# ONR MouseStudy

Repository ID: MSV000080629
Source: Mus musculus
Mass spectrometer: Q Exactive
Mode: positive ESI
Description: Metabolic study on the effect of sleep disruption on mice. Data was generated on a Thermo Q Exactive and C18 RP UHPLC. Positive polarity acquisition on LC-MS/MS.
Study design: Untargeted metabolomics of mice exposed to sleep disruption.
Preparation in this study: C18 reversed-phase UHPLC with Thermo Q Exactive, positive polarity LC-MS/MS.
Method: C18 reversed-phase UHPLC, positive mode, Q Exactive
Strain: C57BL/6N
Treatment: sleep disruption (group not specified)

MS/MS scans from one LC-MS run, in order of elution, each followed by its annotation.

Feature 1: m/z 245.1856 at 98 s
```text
86.0965: 999 [C5H12N+]
202.1337: 144
84.0808: 137 [C5H10N+]
245.1874: 66 [C12H25N2O3+ (precursor)]
87.0997: 53
238.0387: 52
95.0605: 51
69.0702: 48
129.1021: 48 [C6H13N2O+]
124.0758: 45
108.0807: 43
70.0654: 40 [C4H8N+]
130.0860: 38
132.1018: 31 [C6H14NO2+]
120.0807: 29 [C8H10N+]
72.0810: 26 [C4H10N+]
121.0647: 24
147.1128: 23
```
Tentative: Leucylleucine (C12H24N2O3, [M+H]+), CC(C)CC(N)C(=O)NC(CC(C)C)C(=O)O, or a close isomer. The isomer H-Leu-Ile-OH (CCC(C)C(NC(=O)C(N)CC(C)C)C(=O)O) fits about as well. Class: Organic acids and derivatives / Carboxylic acids and derivatives.

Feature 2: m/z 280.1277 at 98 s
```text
234.1236: 999 [C12H16N3O2+ loss of CH2O2]
114.0662: 688 [C4H8N3O+]
280.1272: 594 [C13H18N3O4+ (precursor)]
84.0809: 400 [C5H10N+]
70.0654: 281 [C4H8N+]
86.0965: 208 [C5H12N+]
195.1127: 166 [C10H15N2O2+ loss of C3H3NO2]
235.1255: 135
72.0810: 133 [C4H10N+]
237.1223: 130 [C12H17N2O3+ loss of HNCO]
120.0443: 113 [C7H6NO+]
120.0808: 104 [C8H10N+]
203.0368: 99
87.0442: 96 [C4H7O2+]
116.0705: 94
121.0648: 93 [C8H9O+]
104.0705: 93 [C4H10NO2+]
130.0862: 88 [C6H12NO2+]
```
Ion C13H18N3O4+, likely [M+H]+ of C13H17N3O4; structure open.

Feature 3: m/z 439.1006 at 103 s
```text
439.1011: 999 [C17H20N4O8P+ (precursor)]
84.0809: 354 [C5H10N+]
70.0654: 300 [C4H8N+]
116.0705: 269 [C5H10NO2+]
243.0877: 228
341.1244: 210 [C17H17N4O4+ loss of H3PO4]
396.0962: 200 [C16H19N3O7P+ loss of HNCO]
86.0966: 186 [C5H12N+]
72.0811: 174 [C4H10N+]
421.0907: 172 [C17H18N4O7P+ loss of H2O]
99.0443: 150 [C5H7O2+]
81.0337: 145 [C5H5O+]
251.1394: 125
359.1346: 106 [C17H19N4O5+ loss of HPO3]
110.0712: 103 [C5H8N3+]
130.0860: 91 [C6H12NO2+]
84.0446: 69 [C4H6NO+]
136.0756: 64 [C8H10NO+]
```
Ion C17H20N4O8P+, likely [M+H]+ of C17H19N4O8P; structure open. Likely class: Pteridines and derivatives.
Chance of each structure for C17H19N4O8P [M+H]+: Cc1cc2nc3c(O)nc(=O)nc-3n(CC(O)C(O)C3COP(=O)(O)O3)c2cc1C: 14%; Cc1cc2nc3c(=O)[nH]c(=O)nc-3n(CC(O)C3OP(=O)(O)OCC3O)c2cc1C (in silico): 3%; not listed: 83%

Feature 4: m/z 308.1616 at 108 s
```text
142.0499: 999 [C6H8NO3+]
84.0809: 961 [C5H10N+]
70.0655: 627 [C4H8N+]
86.0965: 448 [C5H12N+]
308.1582: 417 [C15H22N3O4+ (precursor)]
114.0549: 387 [C5H8NO2+]
116.0704: 354 [C5H10NO2+]
84.0445: 315 [C4H6NO+]
72.0811: 281 [C4H10N+]
217.0469: 276
262.1559: 251 [C14H20N3O2+ loss of CH2O2]
221.0444: 227
110.0714: 186 [C5H8N3+]
120.0804: 165 [C8H10N+]
182.1174: 158 [C10H16NO2+]
291.1335: 153 [C15H19N2O4+ loss of NH3]
114.0662: 152 [C4H8N3O+]
130.0859: 138 [C6H12NO2+]
```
Ion formula C15H22N3O4+; adduct and structure open.

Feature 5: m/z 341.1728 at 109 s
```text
341.1708: 999 [C16H25N2O6+ (precursor)]
84.0809: 528 [C5H10N+]
70.0655: 425 [C4H8N+]
86.0965: 295 [C5H12N+]
116.0705: 288 [C5H10NO2+]
222.1125: 239 [C12H16NO3+]
72.0811: 188 [C4H10N+]
126.0552: 178 [C6H8NO2+]
140.1434: 172 [C9H18N+]
110.0713: 168
194.1174: 161 [C11H16NO2+]
130.0858: 140 [C6H12NO2+]
205.0966: 134 [C11H13N2O2+]
120.0807: 101 [C8H10N+]
168.1019: 98 [C9H14NO2+]
166.0500: 93 [C8H8NO3+]
156.0771: 88
114.0665: 84
```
Ion formula C16H25N2O6+; adduct and structure open.
Chance of each structure for C16H24N2O6 [M+H]+: Miridesap, O=C(O)C1CCCN1C(=O)CCCCC(=O)N1CCCC1C(=O)O: 11%; not listed: 89%

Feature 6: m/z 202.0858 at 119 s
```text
162.0549: 999 [C9H8NO2+ loss of C3H4]
160.0757: 374 [C10H10NO+ loss of C2H2O]
202.0860: 365 [C12H12NO2+ (precursor)]
119.0854: 165 [C9H11+ loss of C3HNO2]
158.0965: 141 [C11H12N+ loss of CO2]
137.0959: 90
132.0806: 82 [C9H10N+ loss of C3H2O2]
159.1167: 77
191.1176: 59
84.0808: 58
184.0752: 56 [C12H10NO+ loss of H2O]
143.0709: 54
139.0283: 47
161.0791: 43
83.0492: 34
95.0853: 31
157.0886: 27
93.0700: 26
```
Best ion formula, uncertain: C12H12NO2+.

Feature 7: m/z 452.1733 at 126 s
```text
290.1228: 999 [C12H20NO7+]
84.0809: 318 [C5H10N+]
70.0654: 305 [C4H8N+]
86.0965: 292 [C5H12N+]
116.0707: 241 [C5H10NO2+]
272.1121: 232 [C12H18NO6+]
111.0440: 195 [C6H7O2+]
144.0654: 185 [C6H10NO3+]
72.0811: 158 [C4H10N+]
291.1270: 142
221.1397: 113 [C10H21O5+]
83.0493: 109 [C5H7O+]
110.0714: 109
69.0338: 106 [C4H5O+]
128.0705: 103 [C6H10NO2+]
129.0549: 102 [C6H9O3+]
130.0865: 97 [C6H12NO2+]
84.0445: 92 [C4H6NO+]
```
Ion formula C18H30NO12+; adduct and structure open.

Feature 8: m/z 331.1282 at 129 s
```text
84.0809: 999 [C5H10N+]
268.0965: 727 [C16H14NO3+ loss of CH5NO2]
331.1288: 422 [C17H19N2O5+ (precursor)]
86.0965: 231 [C5H12N+]
130.0862: 202 [C6H12NO2+]
128.0705: 192 [C6H10NO2+]
202.0496: 181 [C11H8NO3+]
72.0811: 175 [C4H10N+]
70.0654: 172 [C4H8N+]
269.0995: 146
270.1116: 117 [C16H16NO3+ loss of CH3NO2]
204.0654: 107 [C11H10NO3+]
116.0705: 99 [C5H10NO2+]
240.1014: 89 [C15H14NO2+ loss of C2H5NO3]
85.0839: 67
187.0392: 65 [C11H7O3+]
110.0713: 63
182.0935: 63
```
Formula C17H18N2O5 ([M+H]+), rings plus double bonds: 10. No structure assigned.
